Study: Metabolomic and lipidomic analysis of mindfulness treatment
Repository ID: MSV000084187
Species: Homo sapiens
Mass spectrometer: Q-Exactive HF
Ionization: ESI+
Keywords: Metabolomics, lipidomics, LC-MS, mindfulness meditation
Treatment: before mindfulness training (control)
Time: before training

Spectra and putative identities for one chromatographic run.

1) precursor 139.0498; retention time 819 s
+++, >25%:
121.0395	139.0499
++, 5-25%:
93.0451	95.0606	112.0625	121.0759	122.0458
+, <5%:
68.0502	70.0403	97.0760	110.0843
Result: Level 2: Urocanic acid | C6H6N2O2 | [M+H]+ | O=C(O)C=Cc1cnc[nH]1.
Peaks: m/z 139.0499 precursor; m/z 121.0395 C6H5N2O+ loss of H2O; m/z 95.0606 C5H7N2+ loss of CO2; m/z 93.0451 C5H5N2+ loss of CH2O2; m/z 68.0502 C4H6N+ loss of C2HNO2

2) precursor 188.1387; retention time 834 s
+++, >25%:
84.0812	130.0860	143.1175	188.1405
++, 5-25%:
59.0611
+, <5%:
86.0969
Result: Putatively NIL (C8H17N3O2, [M+H]+): CC(N)=NCCCCC(N)C(=O)O. Class: Carboxylic acids and derivatives.
Peaks: m/z 188.1405 precursor; m/z 143.1175 C7H15N2O+ loss of CH3NO; m/z 130.0860 C6H12NO2+ loss of C2H6N2; m/z 86.0969 C5H12N+; m/z 84.0812 C5H10N+; m/z 59.0611 C2H7N2+

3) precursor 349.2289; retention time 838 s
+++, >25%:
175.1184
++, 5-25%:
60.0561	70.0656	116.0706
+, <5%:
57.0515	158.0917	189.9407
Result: Composition C12H29N8O4+; not identified further. Class: Carboxylic acids and derivatives.
Peaks: m/z 175.1184 C6H15N4O2+; m/z 116.0706 C5H10NO2+; m/z 70.0656 C4H8N+
